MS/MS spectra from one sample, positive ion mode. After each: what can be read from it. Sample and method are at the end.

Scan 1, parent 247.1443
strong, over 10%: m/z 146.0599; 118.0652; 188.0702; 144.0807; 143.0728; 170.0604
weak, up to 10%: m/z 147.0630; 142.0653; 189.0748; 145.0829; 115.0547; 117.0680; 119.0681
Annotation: Composition C14H19N2O2+; not identified further. Likely class: Carboxylic acids and derivatives. Confidence 1.00. RT 1.6 min.
Peak formulas, by exact mass: 118.0652: C8H8N+; 142.0653: C10H8N+; 143.0728: C10H9N+•; 144.0807: C10H10N+; 146.0599: C9H8NO+; 170.0604: C11H8NO+ loss of C3H11NO; 188.0702: C11H10NO2+ loss of C3H9N

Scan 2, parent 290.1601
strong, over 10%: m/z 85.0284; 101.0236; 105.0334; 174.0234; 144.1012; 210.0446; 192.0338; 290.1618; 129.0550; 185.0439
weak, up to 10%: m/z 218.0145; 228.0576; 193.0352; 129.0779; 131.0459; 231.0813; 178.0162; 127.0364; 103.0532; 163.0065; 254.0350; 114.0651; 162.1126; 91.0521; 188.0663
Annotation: [M+H]+ of CAR 6:1;O2, C13H23NO6 (rule-based lipid annotation). RT 1.6 min.
Peak formulas, by exact mass: 85.0284: C4H5O2+; 101.0236: C4H5O3+; 105.0334: C7H5O+; 129.0550: C6H9O3+; 144.1012: C7H14NO2+; 162.1126: C7H16NO3+; 290.1618: C13H24NO6+ precursor

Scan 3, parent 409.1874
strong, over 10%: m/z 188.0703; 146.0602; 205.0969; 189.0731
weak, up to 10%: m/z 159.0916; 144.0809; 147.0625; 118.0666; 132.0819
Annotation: Composition C22H25N4O4+; not identified further. Likely class: Indoles and derivatives. Confidence 0.99. RT 1.2 min.
Structure candidates for C11H12N2O2 [2M+H]+, most likely first: Tryptophan, NC(Cc1c[nH]c2ccccc12)C(=O)O: 30%; something else: 70%
Peak formulas, by exact mass: 144.0809: C10H10N+; 146.0602: C9H8NO+; 159.0916: C10H11N2+; 188.0703: C11H10NO2+; 205.0969: C11H13N2O2+

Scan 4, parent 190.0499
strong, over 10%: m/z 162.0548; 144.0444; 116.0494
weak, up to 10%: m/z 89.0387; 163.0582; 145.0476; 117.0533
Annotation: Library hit: Kynurenic acid; C10H7NO3; [M+H]+; OC(=O)c1cc(O)c2ccccc2n1. (Quinolines and derivatives). RT 1.3 min.
Peak formulas, by exact mass: 89.0387: C7H5+; 116.0494: C8H6N+ loss of C2H2O3; 144.0444: C9H6NO+ loss of CH2O2; 162.0548: C9H8NO2+ loss of CO

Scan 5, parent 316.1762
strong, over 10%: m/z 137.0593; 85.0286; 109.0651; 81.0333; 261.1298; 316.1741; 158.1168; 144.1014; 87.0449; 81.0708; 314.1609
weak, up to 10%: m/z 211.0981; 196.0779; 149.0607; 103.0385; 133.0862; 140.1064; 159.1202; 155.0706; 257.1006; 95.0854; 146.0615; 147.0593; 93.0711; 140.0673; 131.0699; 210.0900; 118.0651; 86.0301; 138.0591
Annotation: acylcarnitine; CAR 8:2;O2; C15H25NO6; [M+H]+. The places of the oxygens and of any double bond are not determined. RT 2.3 min.
Peak formulas, by exact mass: 81.0333: C5H5O+; 81.0708: C6H9+; 85.0286: C4H5O2+; 87.0449: C4H7O2+; 95.0854: C7H11+; 103.0385: C4H7O3+; 109.0651: C7H9O+; 118.0651: C8H8N+; 131.0699: C6H11O3+; 133.0862: C6H13O3+; 137.0593: C8H9O2+; 140.1064: C8H14NO+; 144.1014: C7H14NO2+; 149.0607: C9H9O2+; 155.0706: C8H11O3+; 158.1168: C8H16NO2+; 316.1741: C15H26NO6+ precursor

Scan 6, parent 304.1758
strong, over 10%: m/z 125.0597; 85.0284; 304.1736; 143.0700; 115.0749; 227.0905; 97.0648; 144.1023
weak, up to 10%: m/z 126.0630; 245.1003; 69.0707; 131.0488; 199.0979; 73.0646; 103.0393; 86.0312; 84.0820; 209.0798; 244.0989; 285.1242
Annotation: Level 3: CAR 7:1;O2 | C14H25NO6 | [M+H]+. The places of the oxygens and of any double bond are not determined. RT 1.6 min.
Peak formulas, by exact mass: 69.0707: C5H9+; 73.0646: C4H9O+; 85.0284: C4H5O2+; 97.0648: C6H9O+; 103.0393: C4H7O3+; 115.0749: C6H11O2+; 125.0597: C7H9O2+; 131.0488: C9H7O+; 143.0700: C7H11O3+; 144.1023: C7H14NO2+; 227.0905: C11H15O5+ loss of C3H11NO; 304.1736: C14H26NO6+ precursor

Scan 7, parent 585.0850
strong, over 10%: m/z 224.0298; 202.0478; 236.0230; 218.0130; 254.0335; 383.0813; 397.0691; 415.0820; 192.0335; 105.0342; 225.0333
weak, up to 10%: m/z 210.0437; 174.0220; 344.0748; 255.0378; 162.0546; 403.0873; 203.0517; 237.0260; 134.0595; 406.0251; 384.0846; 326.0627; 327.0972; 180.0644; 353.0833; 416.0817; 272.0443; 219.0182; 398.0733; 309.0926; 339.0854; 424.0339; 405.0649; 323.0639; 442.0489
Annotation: No confident match or formula. RT 1.7 min.

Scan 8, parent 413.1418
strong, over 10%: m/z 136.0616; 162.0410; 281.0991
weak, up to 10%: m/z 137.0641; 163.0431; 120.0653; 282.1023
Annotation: Neutral formula C15H20N6O8 ([M+H]+); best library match N6-Threonylcarbamoyladenosine, SMILES n1cn(C2OC(CO)C(O)C2O)c2ncnc(NC(=O)NC(C(=O)O)C(C)O)c12. Isomers are not excluded. (Purine nucleosides). RT 2.3 min.
Peak formulas, by exact mass: 120.0653: C4H10NO3+ from *NC(C(=O)O)C(C)O; 136.0616: C5H6N5+ protonated adenine; 162.0410: C6H4N5O+; 281.0991: C10H13N6O4+ from *n1cnc2c(NC(=O)NC(C(=O)O)C(C)O)ncnc21

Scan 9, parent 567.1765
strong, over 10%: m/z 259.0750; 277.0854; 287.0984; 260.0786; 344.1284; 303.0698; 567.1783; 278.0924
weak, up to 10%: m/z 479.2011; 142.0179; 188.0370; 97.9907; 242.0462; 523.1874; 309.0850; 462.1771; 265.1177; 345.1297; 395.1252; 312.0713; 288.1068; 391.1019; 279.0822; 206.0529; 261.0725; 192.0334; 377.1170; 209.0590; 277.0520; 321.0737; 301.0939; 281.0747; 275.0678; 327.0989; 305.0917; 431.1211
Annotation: Not annotated. RT 2.1 min.

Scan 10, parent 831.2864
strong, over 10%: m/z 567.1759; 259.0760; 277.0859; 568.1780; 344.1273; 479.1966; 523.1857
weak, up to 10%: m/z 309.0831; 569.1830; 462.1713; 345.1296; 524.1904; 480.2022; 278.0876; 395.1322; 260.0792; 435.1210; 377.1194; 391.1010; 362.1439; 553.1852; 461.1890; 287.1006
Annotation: Not annotated. RT 2.0 min.

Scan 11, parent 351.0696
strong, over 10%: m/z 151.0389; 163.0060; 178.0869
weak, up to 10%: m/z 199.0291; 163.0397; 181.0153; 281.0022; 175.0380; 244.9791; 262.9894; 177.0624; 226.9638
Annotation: No confident match or formula. RT 2.2 min.

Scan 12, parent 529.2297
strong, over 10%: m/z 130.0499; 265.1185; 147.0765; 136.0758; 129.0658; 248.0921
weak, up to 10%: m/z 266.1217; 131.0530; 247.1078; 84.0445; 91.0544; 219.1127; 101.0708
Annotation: Composition C26H33N4O8+; not identified further. Likely class: Carboxylic acids and derivatives. Confidence 1.00. RT 2.0 min.
Structure candidates for C13H16N2O4 [2M+H]+, most likely first: Phenylacetylglutamine, NC(=O)CCC(NC(=O)Cc1ccccc1)C(=O)O: 30%; something else: 70%
Peak formulas, by exact mass: 84.0445: C4H6NO+; 91.0544: C7H7+; 129.0658: C5H9N2O2+; 130.0499: C5H8NO3+; 136.0758: C8H10NO+; 147.0765: C5H11N2O3+; 247.1078: C13H15N2O3+; 248.0921: C13H14NO4+; 265.1185: C13H17N2O4+

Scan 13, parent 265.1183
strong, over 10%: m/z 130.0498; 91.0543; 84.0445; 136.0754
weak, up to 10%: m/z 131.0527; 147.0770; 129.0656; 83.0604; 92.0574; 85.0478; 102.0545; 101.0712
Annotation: Putatively Phenylacetylglutamine (C13H16N2O4, [M+H]+): NC(=O)CCC(NC(=O)Cc1ccccc1)C(=O)O. RT 1.9 min.
Peak formulas, by exact mass: 83.0604: C4H7N2+; 84.0445: C4H6NO+; 91.0543: C7H7+ benzyl/tropylium; 101.0712: C4H9N2O+; 102.0545: C4H8NO2+; 129.0656: C5H9N2O2+; 130.0498: C5H8NO3+ from *C(CCC(N)=O)C(=O)O; 136.0754: C8H10NO+ from *NC(=O)Cc1ccccc1; 147.0770: C5H11N2O3+ from *NC(CCC(N)=O)C(=O)O

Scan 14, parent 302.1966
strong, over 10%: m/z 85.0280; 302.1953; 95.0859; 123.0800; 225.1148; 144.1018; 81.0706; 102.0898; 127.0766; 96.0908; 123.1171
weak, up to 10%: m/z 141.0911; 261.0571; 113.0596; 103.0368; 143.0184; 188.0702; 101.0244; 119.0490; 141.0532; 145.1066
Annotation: [M+H]+ of CAR 8:1;O, C15H27NO5 (rule-based lipid annotation). The places of the oxygens and of any double bond are not determined. RT 1.2 min.
Peak formulas, by exact mass: 81.0706: C6H9+; 85.0280: C4H5O2+; 95.0859: C7H11+; 113.0596: C6H9O2+; 119.0490: C8H7O+; 123.0800: C8H11O+; 123.1171: C9H15+; 141.0911: C8H13O2+; 144.1018: C7H14NO2+; 302.1953: C15H28NO5+ precursor

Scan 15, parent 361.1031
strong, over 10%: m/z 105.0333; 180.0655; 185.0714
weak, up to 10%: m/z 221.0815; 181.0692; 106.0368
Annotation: Unknown. RT 1.7 min.

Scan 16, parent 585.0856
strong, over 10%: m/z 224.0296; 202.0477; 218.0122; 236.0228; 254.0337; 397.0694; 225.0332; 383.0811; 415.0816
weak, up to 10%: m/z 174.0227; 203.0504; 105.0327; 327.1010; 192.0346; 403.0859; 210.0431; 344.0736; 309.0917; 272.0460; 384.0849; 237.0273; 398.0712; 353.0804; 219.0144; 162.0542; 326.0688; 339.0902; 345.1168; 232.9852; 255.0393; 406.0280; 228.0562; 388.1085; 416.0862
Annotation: No annotation. RT 1.7 min.

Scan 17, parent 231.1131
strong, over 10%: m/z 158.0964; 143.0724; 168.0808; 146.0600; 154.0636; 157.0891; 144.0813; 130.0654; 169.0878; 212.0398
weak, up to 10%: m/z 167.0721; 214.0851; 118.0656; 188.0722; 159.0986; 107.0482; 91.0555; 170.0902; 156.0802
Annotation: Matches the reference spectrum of Tetrahydroharman-3-carboxylic acid. Formula C13H14N2O2, ion [M+H]+, structure CC1NC(C(=O)O)Cc2c1[nH]c1ccccc21. RT 2.1 min.
Peak formulas, by exact mass: 118.0656: C8H8N+; 130.0654: C9H8N+ indolylmethyl (quinolinium); 143.0724: C10H9N+•; 144.0813: C10H10N+ loss of C3H5NO2; 146.0600: C9H8NO+ loss of C4H7NO; 156.0802: C11H10N+ loss of C2H5NO2; 157.0891: C11H11N+•; 158.0964: C11H12N+ loss of C2H3NO2; 168.0808: C12H10N+ loss of CH5NO2; 169.0878: C12H11N+•

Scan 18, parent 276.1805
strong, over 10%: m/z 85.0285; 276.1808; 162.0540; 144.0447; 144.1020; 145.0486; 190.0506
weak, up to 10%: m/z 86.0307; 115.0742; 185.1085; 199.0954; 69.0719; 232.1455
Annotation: Lipid: CAR 6:0;O (C13H25NO5, [M+H]+). The places of the oxygens and of any double bond are not determined. RT 1.3 min.
Peak formulas, by exact mass: 85.0285: C4H5O2+; 144.1020: C7H14NO2+; 145.0486: C6H9O4+; 276.1808: C13H26NO5+ precursor

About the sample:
Species: Homo sapiens
MS platform: maXis
Sample metadata: method: C18 RP-UHPLC, positive, Bruker maXis Impact; treatment: before probiotic supplement; material: urine; clinical group: pregnant
Dataset: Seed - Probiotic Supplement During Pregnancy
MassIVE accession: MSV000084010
